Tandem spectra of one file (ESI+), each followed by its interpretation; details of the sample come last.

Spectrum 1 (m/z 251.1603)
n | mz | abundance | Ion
1 | 70.066 | 6 | C4H8N+ (loss of C6H15NO5)
2 | 72.081 | 100 | C4H10N+ (loss of C6H13NO5)
3 | 84.081 | 6 | C5H10N+ (loss of C5H13NO5)
4 | 89.107 | 4 | C4H13N2+ (loss of C6H10O5)
5 | 181.035 | 21 | 
6 | 198.113 | 32 | C10H16NO3+ (loss of 2 H2O + NH3)
7 | 199.045 | 18 | 
8 | 207.051 | 16 | 
9 | 215.139 | 23 | C10H19N2O3+ (loss of 2 H2O)
10 | 216.124 | 36 | C10H18NO4+ (loss of H2O + NH3)
11 | 225.061 | 14 | 
12 | 232.928 | 6 | 
13 | 233.150 | 12 | C10H21N2O4+ (loss of H2O)
14 | 234.135 | 7 | C10H20NO5+ (loss of NH3)
15 | 251.161 | 48 | precursor
-> Likely formula C10H22N2O5 ([M+H]+, ion C10H23N2O5+). Likely class: Organooxygen compounds. Confidence 0.96. Eluted at 14 s.
Candidates for C10H22N2O5 [M+H]+, with the chance of each: NCCCCNCC(=O)C(O)C(O)C(O)CO (in silico): 0.05; NCCCCNC1C(O)OC(CO)C(O)C1O (in silico): 0.04; NCCCCNCC1(O)OC(CO)C(O)C1O (in silico): 0.04; NCCCCNC(C=O)C(O)C(O)C(O)CO (in silico): 0.03; other: 0.84

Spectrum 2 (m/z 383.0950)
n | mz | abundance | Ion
1 | 51.021 | 6 | 
2 | 85.931 | 8 | 
3 | 128.110 | 8 | 
4 | 128.120 | 8 | 
5 | 142.152 | 8 | 
6 | 185.042 | 34 | C6H10NaO5+ (loss of C9H10O5)
7 | 220.071 | 34 | C10H13NaO4+•
8 | 221.043 | 12 | C9H10NaO5+ (loss of C6H10O5)
9 | 221.079 | 50 | C10H14NaO4+ (loss of C5H6O6)
10 | 352.325 | 9 | 
11 | 383.093 | 100 | precursor
-> Likely formula C15H20O10 ([M+Na]+, ion C15H20NaO10+). Confidence 0.94. Eluted at 75 s.
Candidates for C15H20O10 [M+Na]+, with the chance of each: Benzoic acid + 1O, 2MeO, O-Hex, COc1cc(C(=O)OC2OC(CO)C(O)C(O)C2O)cc(OC)c1O: 0.11; Glucosyringic acid, COc1cc(C(=O)O)cc(OC)c1OC1OC(CO)C(O)C(O)C1O: 0.09; COc1cc(C(=O)OC2OC(CO)C(O)C(O)C2O)cc(O)c1OC: 0.03; other: 0.77

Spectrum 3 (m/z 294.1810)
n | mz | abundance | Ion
1 | 82.065 | 6 | C5H8N+
2 | 84.081 | 80 | C5H10N+
3 | 101.107 | 4 | C5H13N2+ (loss of C10H11NO3)
4 | 120.081 | 15 | C8H10N+ (loss of C7H14N2O3)
5 | 129.102 | 21 | C6H13N2O+ (loss of C9H11NO2)
6 | 147.113 | 7 | C6H15N2O2+ (loss of C9H9NO)
7 | 173.013 | 5 | 
8 | 191.023 | 4 | 
9 | 234.113 | 100 | C13H16NO3+ (loss of C2H8N2)
10 | 277.155 | 6 | C15H21N2O3+ (loss of NH3)
11 | 294.181 | 14 | precursor
-> The ion is C15H24N3O3+. Likely class: Carboxylic acids and derivatives. Confidence 1.00. Eluted at 30 s.

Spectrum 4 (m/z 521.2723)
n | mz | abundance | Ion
1 | 70.066 | 45 | C4H8N+
2 | 98.060 | 9 | C5H8NO+
3 | 126.055 | 23 | C6H8NO2+
4 | 127.087 | 56 | C6H11N2O+
5 | 155.082 | 100 | C7H11N2O2+
6 | 167.118 | 6 | C9H15N2O+
7 | 173.092 | 25 | C7H13N2O3+
8 | 195.114 | 14 | C10H15N2O2+
9 | 252.135 | 26 | C12H18N3O3+
10 | 270.145 | 46 | C12H20N3O4+
11 | 317.919 | 4 | 
12 | 349.186 | 11 | 
13 | 367.198 | 59 | C17H27N4O5+ (loss of C7H10N2O2)
14 | 521.274 | 6 | precursor
-> Likely formula C24H36N6O7 ([M+H]+, ion C24H37N6O7+). Confidence 1.00. Eluted at 29 s.
Candidates for C24H36N6O7 [M+H]+, with the chance of each: NCC(=O)N1CCCC1C(=O)N1CCCC1C(=O)N1CCCC1C(=O)N1CCCC1C(=O)NCC(=O)O (in silico): 0.19; O=C(NCC(=O)N1CCCC1C(=O)N1CCCC1C(=O)NCC(=O)N1CCCC1C(=O)O)C1CCCN1: 0.11; other: 0.70

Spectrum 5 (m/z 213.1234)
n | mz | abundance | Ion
1 | 70.065 | 100 | C4H8N+ (loss of C6H9NO3)
2 | 116.071 | 26 | C5H10NO2+ (loss of C5H7NO)
3 | 213.123 | 42 | precursor
-> The ion is C10H17N2O3+. Confidence 1.00. Eluted at 23 s.

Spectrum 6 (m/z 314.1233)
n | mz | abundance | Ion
1 | 100.076 | 11 | C5H10NO+
2 | 118.086 | 100 | C5H12NO2+ (loss of C9H8O5)
3 | 121.145 | 4 | 
4 | 136.169 | 5 | 
5 | 146.081 | 47 | C6H12NO3+ (loss of C8H8O4)
6 | 151.039 | 50 | C8H7O3+ (loss of C6H13NO4)
7 | 164.092 | 11 | C6H14NO4+ (loss of C8H6O3)
8 | 195.065 | 58 | C10H11O4+ (loss of C4H9NO3)
9 | 314.125 | 12 | precursor
-> Best ion formula, uncertain: C14H20NO7+. Confidence 0.67. Eluted at 44 s.

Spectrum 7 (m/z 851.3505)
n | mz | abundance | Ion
1 | 84.045 | 10 | C4H6NO+
2 | 126.055 | 24 | C6H8NO2+
3 | 128.071 | 69 | C6H10NO2+
4 | 138.055 | 88 | C7H8NO2+
5 | 144.065 | 17 | C6H10NO3+
6 | 168.065 | 26 | C8H10NO3+
7 | 173.092 | 46 | C7H13N2O3+
8 | 174.076 | 11 | C7H12NO4+
9 | 186.076 | 23 | C8H12NO4+
10 | 191.103 | 100 | C7H15N2O4+
11 | 204.087 | 11 | C8H14NO5+
12 | 257.113 | 16 | C11H17N2O5+
13 | 301.139 | 27 | C13H21N2O6+
14 | 320.145 | 50 | C12H22N3O7+
15 | 329.137 | 16 | C15H17N6O3+
16 | 463.204 | 14 | 
17 | 648.272 | 12 | 
18 | 797.036 | 8 | 
-> Likely formula C34H54N6O19 ([M+H]+, ion C34H55N6O19+). Likely class: Carboxylic acids and derivatives. Confidence 0.95. Eluted at 32 s.
Candidates for C34H54N6O19 [M+H]+, with the chance of each: (NAG)(anNAM)-Aem, CC(=O)NC1C(OC2C3COC(O3)C(NC(C)=O)C2OC(C)C(=O)NC(C)C(=O)NC(CCC(=O)NC(CCCC(N)C(=O)O)C(=O)O)C(=O)O)OC(CO)C(O)C1O: 0.06; CC(=O)NC1C(OC2C3COC(O3)C(NC(C)=O)C2OC(C)C(=O)NC(C)C(=O)NC(CCC(=O)O)C(=O)NC(CCCC(N)C(=O)O)C(=O)O)OC(CO)C(O)C1O: 0.05; other: 0.89

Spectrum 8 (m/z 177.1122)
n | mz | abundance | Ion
1 | 89.060 | 100 | C4H9O2+ (loss of C4H8O2)
2 | 107.070 | 4 | C4H11O3+ (loss of C4H6O)
3 | 133.086 | 6 | C6H13O3+ (loss of C2H4O)
4 | 154.942 | 9 | 
5 | 172.953 | 34 | 
6 | 177.114 | 17 | precursor
-> The ion is C8H17O4+. Confidence 0.97. Eluted at 31 s.

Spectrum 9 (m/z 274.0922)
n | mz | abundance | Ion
1 | 60.045 | 20 | C2H6NO+
2 | 88.076 | 11 | C4H10NO+ (loss of C7H6O6)
3 | 103.039 | 9 | C4H7O3+ (loss of C7H9NO4)
4 | 110.060 | 9 | C6H8NO+ (loss of C5H8O6)
5 | 120.044 | 10 | C7H6NO+ (loss of C4H10O6)
6 | 121.028 | 100 | C7H5O2+ (loss of C4H11NO5)
7 | 123.044 | 11 | C7H7O2+ (loss of C4H9NO5)
8 | 150.055 | 18 | C8H8NO2+ (loss of C3H8O5)
9 | 151.039 | 22 | C8H7O3+ (loss of C3H9NO4)
10 | 166.050 | 12 | C8H8NO3+ (loss of C3H8O4)
11 | 167.034 | 56 | C8H7O4+ (loss of C3H9NO3)
12 | 172.061 | 11 | C7H10NO4+ (loss of C4H6O3)
13 | 178.050 | 12 | C9H8NO3+ (loss of C2H8O4)
14 | 179.034 | 19 | C9H7O4+ (loss of C2H9NO3)
15 | 196.060 | 13 | C9H10NO4+ (loss of C2H6O3)
16 | 197.045 | 42 | C9H9O5+ (loss of C2H7NO2)
17 | 214.071 | 14 | C9H12NO5+ (loss of C2H4O2)
18 | 274.091 | 27 | precursor
-> Likely formula C11H19NO9 ([M+H-2H2O]+, ion C11H16NO7+). Likely class: Organooxygen compounds. Confidence 0.90. Eluted at 25 s.
Candidates, with the chance of each: N-acetylneuraminate, CC(=O)NC1C(O)CC(O)(C(=O)O)OC1C(O)C(O)CO as [M+H-2H2O]+: 0.30; 5-N-Acetyl-2-deoxy-2,3-didehydro-neuraminic acid, CC(=O)NC1C(O)C=C(C(=O)O)OC1C(O)C(O)CO as [M+H-H2O]+: 0.21; N-acetyl-2,7-anhydro-alpha-neuraminic acid, CC(=O)NC1C(O)CC2(C(=O)O)OC(C(O)CO)C1O2 as [M+H-H2O]+: 0.04; CC(=O)NC1C2CC(O)(OC1C(O)C(O)CO)C(=O)O2 as [M+H-H2O]+: 0.04; other: 0.41

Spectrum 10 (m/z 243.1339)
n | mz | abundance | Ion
1 | 84.045 | 71 | C4H6NO+ (loss of C7H13NO3)
2 | 86.097 | 100 | C5H12N+ (loss of C6H7NO4)
3 | 112.076 | 7 | 
4 | 113.079 | 5 | 
5 | 129.066 | 12 | C5H9N2O2+ (loss of C6H10O2)
6 | 132.102 | 73 | C6H14NO2+ (loss of C5H5NO2)
7 | 141.066 | 6 | 
8 | 156.102 | 4 | 
9 | 157.106 | 6 | 
10 | 197.129 | 63 | C10H17N2O2+ (loss of CH2O2)
11 | 225.124 | 5 | C11H17N2O3+ (loss of H2O)
12 | 243.135 | 10 | precursor
-> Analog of Pyroglutamylvaline (CC(C)C(NC(=O)C1CCC(=O)N1)C(=O)O); mass difference +14.0157, +CH2. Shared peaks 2, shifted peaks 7. Formula C11H18N2O4, [M+H]+. Likely change: one more CH2 (methylated form or homolog). The formula is firmer than the structure. Eluted at 37 s.

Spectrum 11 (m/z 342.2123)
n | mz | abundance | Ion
1 | 77.060 | 9 | C3H9O2+
2 | 87.044 | 31 | C4H7O2+
3 | 89.060 | 75 | C4H9O2+
4 | 103.039 | 100 | C4H7O3+
5 | 103.075 | 12 | C5H11O2+
6 | 131.070 | 30 | C6H11O3+
7 | 133.086 | 37 | C6H13O3+
8 | 147.066 | 8 | C6H11O4+ (loss of C8H21NO4)
9 | 163.096 | 10 | C7H15O4+ (loss of C7H17NO4)
10 | 175.096 | 14 | C8H15O4+ (loss of C6H17NO4)
11 | 177.113 | 18 | C8H17O4+ (loss of C6H15NO4)
12 | 181.049 | 13 | C9H9O4+ (loss of C5H23NO4)
13 | 191.092 | 8 | 
14 | 207.123 | 6 | C9H19O5+ (loss of C5H13NO3)
15 | 251.151 | 14 | 
16 | 269.161 | 13 | C11H25O7+ (loss of C3H7NO)
17 | 297.154 | 79 | C12H25O8+ (loss of C2H7N)
18 | 342.212 | 11 | precursor
-> The ion is C14H32NO8+. Confidence 0.98. Eluted at 97 s.

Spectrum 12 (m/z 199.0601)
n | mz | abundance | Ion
1 | 95.049 | 33 | C6H7O+ (loss of C3H4O4)
2 | 109.065 | 5 | C7H9O+ (loss of C2H2O4)
3 | 123.044 | 17 | C7H7O2+ (loss of C2H4O3)
4 | 126.031 | 5 | 
5 | 140.047 | 100 | C7H8O3+•
6 | 141.055 | 12 | C7H9O3+ (loss of C2H2O2)
7 | 149.024 | 24 | C8H5O3+ (loss of CH6O2)
8 | 153.055 | 8 | C8H9O3+ (loss of CH2O2)
9 | 153.091 | 7 | 
10 | 155.070 | 20 | C8H11O3+ (loss of CO2)
11 | 163.039 | 5 | C9H7O3+ (loss of 2 H2O)
12 | 181.050 | 14 | C9H9O4+ (loss of H2O)
13 | 181.086 | 5 | 
14 | 199.060 | 6 | precursor
-> Likely formula C9H10O5 ([M+H]+, ion C9H11O5+). Likely class: Benzene and substituted derivatives. Confidence 0.99. Eluted at 42 s.
Candidates for C9H10O5 [M+H]+, with the chance of each: Syringic acid, COc1cc(C(=O)O)cc(OC)c1O: 0.12; 3-Hydroxy-4,5-dimethoxybenzoic acid, COc1cc(C(=O)O)cc(O)c1OC: 0.09; other: 0.79

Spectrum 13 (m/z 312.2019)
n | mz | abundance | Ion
1 | 70.065 | 6 | C4H8N+
2 | 87.044 | 6 | C4H7O2+
3 | 88.076 | 14 | C4H10NO+
4 | 89.060 | 7 | C4H9O2+
5 | 106.086 | 5 | C4H12NO2+
6 | 118.086 | 100 | C5H12NO2+ (loss of C8H18O5)
7 | 312.203 | 16 | precursor
-> Likely formula C13H29NO7 ([M+H]+, ion C13H30NO7+). Confidence 0.71. Eluted at 26 s.
Candidates for C13H29NO7 [M+H]+, with the chance of each: COC(N)COCCOCCOCCOCCOCCO: 0.39; COCC(N)OCCOCCOCCOCCOCCO: 0.12; other: 0.49

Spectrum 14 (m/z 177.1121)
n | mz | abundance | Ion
1 | 89.060 | 100 | C4H9O2+ (loss of C4H8O2)
2 | 131.086 | 6 | 
3 | 133.086 | 5 | C6H13O3+ (loss of C2H4O)
4 | 146.961 | 5 | 
5 | 149.097 | 7 | 
6 | 154.942 | 5 | 
7 | 172.952 | 17 | 
8 | 177.114 | 8 | precursor
-> The ion is C8H17O4+. Confidence 0.99. Eluted at 73 s.

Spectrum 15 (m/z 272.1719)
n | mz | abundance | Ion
1 | 60.056 | 12 | 
2 | 70.066 | 66 | C4H8N+
3 | 98.060 | 5 | C5H8NO+ (loss of C6H14N4O2)
4 | 110.071 | 3 | C5H8N3+ (loss of C6H14N2O3)
5 | 112.087 | 12 | C5H10N3+ (loss of C6H12N2O3)
6 | 116.071 | 22 | C5H10NO2+ (loss of C6H12N4O)
7 | 140.082 | 3 | C6H10N3O+ (loss of C5H12N2O2)
8 | 157.109 | 7 | C6H13N4O+ (loss of C5H9NO2)
9 | 158.093 | 6 | C6H12N3O2+ (loss of C5H10N2O)
10 | 175.119 | 36 | C6H15N4O2+ (loss of C5H7NO)
11 | 195.113 | 6 | C10H15N2O2+ (loss of CH7N3O)
12 | 213.124 | 20 | C10H17N2O3+ (loss of CH5N3)
13 | 238.118 | 3 | 
14 | 254.163 | 7 | 
15 | 255.146 | 14 | C11H19N4O3+ (loss of NH3)
16 | 272.172 | 100 | precursor
-> Likely formula C11H21N5O3 ([M+H]+, ion C11H22N5O3+). Likely class: Carboxylic acids and derivatives. Confidence 0.96. Eluted at 20 s.
Candidates for C11H21N5O3 [M+H]+, with the chance of each: NC(N)=NCCCC(N)C(=O)N1CCCC1C(=O)O: 0.40; Prolylarginine, N=C(N)NCCCC(NC(=O)C1CCCN1)C(=O)O: 0.07; other: 0.53

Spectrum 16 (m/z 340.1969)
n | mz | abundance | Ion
1 | 56.050 | 9 | C3H6N+
2 | 70.066 | 21 | C4H8N+
3 | 86.060 | 11 | C4H8NO+
4 | 87.044 | 18 | C4H7O2+
5 | 88.076 | 29 | C4H10NO+
6 | 100.076 | 10 | C5H10NO+
7 | 102.055 | 12 | C4H8NO2+
8 | 104.071 | 9 | C4H10NO2+
9 | 114.092 | 7 | C6H12NO+
10 | 116.071 | 13 | C5H10NO2+
11 | 118.086 | 8 | C5H12NO2+
12 | 132.102 | 10 | C6H14NO2+
13 | 146.081 | 24 | C6H12NO3+ (loss of C8H18O5)
14 | 190.107 | 18 | C8H16NO4+ (loss of C6H14O4)
15 | 261.131 | 11 | 
16 | 294.191 | 9 | C13H28NO6+ (loss of CH2O2)
17 | 322.186 | 9 | C14H28NO7+ (loss of H2O)
18 | 340.198 | 100 | precursor
-> C14H30NO8+ fits the precursor and fragments; [M+H]+ of C14H29NO8. Structure not assigned. Eluted at 31 s.

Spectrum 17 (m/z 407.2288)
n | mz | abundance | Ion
1 | 70.065 | 94 | C4H8N+
2 | 87.044 | 8 | C4H7O2+
3 | 98.060 | 48 | C5H8NO+
4 | 116.071 | 25 | C5H10NO2+
5 | 126.055 | 51 | C6H8NO2+
6 | 167.118 | 12 | C9H15N2O+
7 | 195.113 | 30 | C10H15N2O2+
8 | 213.124 | 100 | C10H17N2O3+ (loss of C10H14N2O2)
9 | 310.176 | 52 | C15H24N3O4+ (loss of C5H7NO)
10 | 364.354 | 4 | 
11 | 407.230 | 57 | precursor
-> Likely formula C20H30N4O5 ([M+H]+, ion C20H31N4O5+). Confidence 0.97. Eluted at 28 s.
Candidates for C20H30N4O5 [M+H]+, with the chance of each: O=C(O)C1CCCN1C(=O)C1CCCN1C(=O)C1CCCN1C(=O)C1CCCN1 (in silico): 0.22; O=C(OC(=O)C1CCCN1C(=O)C1CCCN1)C1CCCN1C(=O)C1CCCN1: 0.04; other: 0.74

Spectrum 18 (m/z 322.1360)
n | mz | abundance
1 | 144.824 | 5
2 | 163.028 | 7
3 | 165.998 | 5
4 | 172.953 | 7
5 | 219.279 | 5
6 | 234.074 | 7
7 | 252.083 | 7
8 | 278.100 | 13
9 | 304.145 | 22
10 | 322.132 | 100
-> No confident match or formula. Eluted at 88 s.

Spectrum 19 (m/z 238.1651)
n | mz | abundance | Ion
1 | 70.066 | 15 | C4H8N+ (loss of C6H16O5)
2 | 88.076 | 91 | C4H10NO+ (loss of C6H14O4)
3 | 114.092 | 4 | C6H12NO+ (loss of C4H12O4)
4 | 132.102 | 19 | C6H14NO2+ (loss of C4H10O3)
5 | 176.128 | 7 | C8H18NO3+ (loss of C2H6O2)
6 | 180.904 | 4 | 
7 | 220.155 | 5 | C10H22NO4+ (loss of H2O)
8 | 238.165 | 100 | precursor
-> The ion is C10H24NO5+. Confidence 1.00. Eluted at 20 s.

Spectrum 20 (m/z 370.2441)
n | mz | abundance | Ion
1 | 70.066 | 16 | C4H8N+
2 | 72.081 | 3 | C4H10N+
3 | 84.081 | 3 | C5H10N+
4 | 86.060 | 3 | C4H8NO+
5 | 88.076 | 7 | C4H10NO+
6 | 89.060 | 5 | C4H9O2+
7 | 110.071 | 3 | 
8 | 114.091 | 22 | C6H12NO+
9 | 118.086 | 8 | C5H12NO2+
10 | 132.102 | 32 | C6H14NO2+
11 | 176.093 | 2 | C7H14NO4+ (loss of C9H22O4)
12 | 176.128 | 38 | C8H18NO3+ (loss of C8H18O5)
13 | 220.155 | 25 | C10H22NO4+ (loss of C6H14O4)
14 | 264.182 | 16 | C12H26NO5+ (loss of C4H10O3)
15 | 308.207 | 15 | C14H30NO6+ (loss of C2H6O2)
16 | 334.223 | 3 | C16H32NO6+ (loss of 2 H2O)
17 | 352.233 | 16 | C16H34NO7+ (loss of H2O)
18 | 370.245 | 100 | precursor
-> The ion is C16H36NO8+. Confidence 0.99. Eluted at 29 s.

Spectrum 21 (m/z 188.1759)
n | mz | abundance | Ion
1 | 72.081 | 100 | C4H10N+ from *CCCCN
2 | 84.081 | 6 | C5H10N+ (loss of C4H12N2O)
3 | 100.076 | 76 | C5H10NO+ from *CCCNC(C)=O
4 | 112.896 | 11 | 
5 | 114.091 | 9 | C6H12NO+ (loss of C3H10N2)
6 | 114.893 | 11 | 
7 | 117.102 | 14 | C5H13N2O+ from *NCCCNC(C)=O
8 | 170.064 | 7 | 
9 | 171.149 | 42 | C9H19N2O+ (loss of NH3)
10 | 188.176 | 40 | precursor
-> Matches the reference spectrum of N1-Acetylspermidine. Formula C9H21N3O, ion [M+H]+, structure CC(=O)NCCCNCCCCN. Eluted at 16 s.

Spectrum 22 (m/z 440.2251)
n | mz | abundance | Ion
1 | 70.065 | 22 | C4H8N+
2 | 84.045 | 4 | C4H6NO+
3 | 112.087 | 10 | C5H10N3+
4 | 115.086 | 4 | C5H11N2O+
5 | 116.071 | 25 | C5H10NO2+
6 | 173.092 | 34 | C7H13N2O3+
7 | 181.097 | 3 | C9H13N2O2+
8 | 208.109 | 2 | C10H14N3O2+
9 | 209.092 | 8 | C10H13N2O3+
10 | 213.123 | 3 | C10H17N2O3+
11 | 237.098 | 4 | C10H13N4O3+
12 | 240.146 | 9 | C10H18N5O2+
13 | 251.114 | 4 | C11H15N4O3+ (loss of C7H15N3O3)
14 | 268.140 | 22 | C11H18N5O3+ (loss of C7H12N2O3)
15 | 297.168 | 2 | C12H21N6O3+ (loss of C6H9NO3)
16 | 325.162 | 3 | C13H21N6O4+ (loss of C5H9NO2)
17 | 343.172 | 3 | C13H23N6O5+ (loss of C5H7NO)
18 | 440.226 | 100 | precursor
-> Likely formula C18H29N7O6 ([M+H]+, ion C18H30N7O6+). Likely class: Polypeptides. Confidence 0.98. Eluted at 26 s.
Candidates for C18H29N7O6 [M+H]+, with the chance of each: N=C(N)NCCCC(NC(=O)C1CCC(=O)N1)C(=O)NCC(=O)N1CCCC1C(=O)O (in silico): 0.21; other: 0.79

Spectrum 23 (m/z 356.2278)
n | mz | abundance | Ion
1 | 87.044 | 7 | C4H7O2+
2 | 88.076 | 12 | C4H10NO+
3 | 89.060 | 9 | C4H9O2+
4 | 106.086 | 5 | C4H12NO2+
5 | 118.086 | 100 | C5H12NO2+
6 | 356.228 | 16 | precursor
-> Best ion formula, uncertain: C15H34NO8+. Confidence 0.55. Eluted at 34 s.

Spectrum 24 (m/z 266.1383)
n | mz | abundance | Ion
1 | 70.066 | 4 | C4H8N+ (loss of C10H12O4)
2 | 88.076 | 4 | C4H10NO+ (loss of C10H10O3)
3 | 99.055 | 6 | 
4 | 100.076 | 4 | C5H10NO+ (loss of C9H10O3)
5 | 106.086 | 3 | C4H12NO2+ (loss of C10H8O2)
6 | 108.044 | 5 | C6H6NO+ (loss of C8H14O3)
7 | 116.071 | 35 | C5H10NO2+ (loss of C9H10O2)
8 | 137.060 | 5 | C8H9O2+ (loss of C6H11NO2)
9 | 140.071 | 3 | C7H10NO2+ (loss of C7H10O2)
10 | 160.097 | 4 | C7H14NO3+ (loss of C7H6O)
11 | 161.060 | 7 | C10H9O2+ (loss of C4H11NO2)
12 | 167.071 | 6 | C9H11O3+ (loss of C5H9NO)
13 | 168.066 | 26 | C8H10NO3+ (loss of C6H10O)
14 | 180.066 | 10 | C9H10NO3+ (loss of C5H10O)
15 | 192.089 | 4 | 
16 | 206.080 | 3 | 
17 | 251.115 | 4 | C13H17NO4+•
18 | 266.139 | 100 | precursor
-> Best ion formula, uncertain: C14H20NO4+. Confidence 0.56. Eluted at 35 s.

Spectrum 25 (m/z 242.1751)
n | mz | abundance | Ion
1 | 83.061 | 4 | 
2 | 84.044 | 1 | C4H6NO+ (loss of C9H18O2)
3 | 86.097 | 2 | C5H12N+ (loss of C8H12O3)
4 | 112.076 | 21 | C6H10NO+ (loss of C7H14O2)
5 | 116.071 | 1 | C5H10NO2+ (loss of C8H14O)
6 | 132.102 | 1 | C6H14NO2+ (loss of C7H10O)
7 | 142.086 | 1 | C7H12NO2+ (loss of C6H12O)
8 | 156.102 | 21 | C8H14NO2+ (loss of C5H10O)
9 | 169.073 | 1 | 
10 | 224.165 | 3 | C13H22NO2+ (loss of H2O)
11 | 242.175 | 100 | precursor
-> The ion is C13H24NO3+. Confidence 0.95. Eluted at 38 s.

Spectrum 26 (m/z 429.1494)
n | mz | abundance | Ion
1 | 55.957 | 5 | 
2 | 68.909 | 6 | 
3 | 70.065 | 6 | 
4 | 80.058 | 5 | 
5 | 331.173 | 13 | C14H28NaO7+ (loss of H3PO4)
6 | 349.184 | 100 | C14H30NaO8+ (loss of HPO3)
7 | 365.426 | 8 | 
8 | 411.139 | 33 | C14H29NaO10P+ (loss of H2O)
9 | 429.152 | 93 | precursor
-> Likely formula C14H31O11P ([M+Na]+, ion C14H31NaO11P+). Confidence 0.90. Eluted at 40 s.
Candidates for C14H31O11P [M+Na]+, with the chance of each: O=P(O)(O)OCCOCCOCCOCCOCCOCCOCCO (in silico): 0.23; other: 0.77

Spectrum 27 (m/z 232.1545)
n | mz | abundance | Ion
1 | 60.081 | 10 | C3H10N+ (loss of C8H12O4)
2 | 85.029 | 100 | C4H5O2+ (loss of C7H17NO2)
3 | 173.081 | 19 | C8H13O4+ (loss of C3H9N)
4 | 188.118 | 5 | 
5 | 232.155 | 42 | precursor
-> The ion is C11H22NO4+. Likely class: Fatty Acyls. Confidence 1.00. Eluted at 36 s.

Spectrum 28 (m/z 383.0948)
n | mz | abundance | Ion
1 | 70.066 | 1 | 
2 | 77.878 | 1 | 
3 | 185.042 | 20 | C6H10NaO5+ (loss of C9H10O5)
4 | 216.023 | 1 | 
5 | 220.036 | 1 | 
6 | 221.042 | 15 | C9H10NaO5+ (loss of C6H10O5)
7 | 233.087 | 1 | 
8 | 256.277 | 1 | 
9 | 345.151 | 1 | 
10 | 383.095 | 100 | precursor
-> Likely formula C15H20O10 ([M+Na]+, ion C15H20NaO10+). Confidence 0.97. Eluted at 42 s.
Candidates for C15H20O10 [M+Na]+, with the chance of each: Benzoic acid + 1O, 2MeO, O-Hex, COc1cc(C(=O)OC2OC(CO)C(O)C(O)C2O)cc(OC)c1O: 0.07; Glucosyringic acid, COc1cc(C(=O)O)cc(OC)c1OC1OC(CO)C(O)C(O)C1O: 0.07; other: 0.86

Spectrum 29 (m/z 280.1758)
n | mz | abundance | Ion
1 | 56.939 | 8 | 
2 | 61.012 | 8 | 
3 | 86.060 | 100 | C4H8NO+ (loss of C8H18O5)
4 | 87.044 | 45 | C4H7O2+ (loss of C8H19NO4)
5 | 89.060 | 18 | C4H9O2+ (loss of C8H17NO4)
6 | 140.863 | 7 | 
7 | 176.071 | 16 | 
8 | 220.908 | 8 | 
9 | 280.177 | 53 | precursor
-> Likely formula C12H25NO6 ([M+H]+, ion C12H26NO6+). Confidence 0.93. Eluted at 54 s.
Candidates for C12H25NO6 [M+H]+, with the chance of each: NCCCC(=O)OCCOCCOCCOCCO: 0.36; CC(=O)NCCOCCOCCOCCOCCO (in silico): 0.08; 4-[2-[2-[2-(2-hydroxyethoxy)ethoxy]ethoxy]ethoxy]butanamide, NC(=O)CCCOCCOCCOCCOCCO: 0.05; other: 0.51

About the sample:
Organism or sample type: Homo sapiens
Acquired on: Q Exactive
Study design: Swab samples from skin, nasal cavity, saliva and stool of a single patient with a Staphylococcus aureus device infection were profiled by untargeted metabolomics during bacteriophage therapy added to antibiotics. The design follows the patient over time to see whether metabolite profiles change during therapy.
Extract: methanol-water (4:1)
Treatment: bacteriophage therapy with antibiotics
Material: saliva swab
Time: day 18
Method: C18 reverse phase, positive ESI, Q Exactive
Clinical group: Staphylococcus aureus device infection
Data set: Bacteriophage
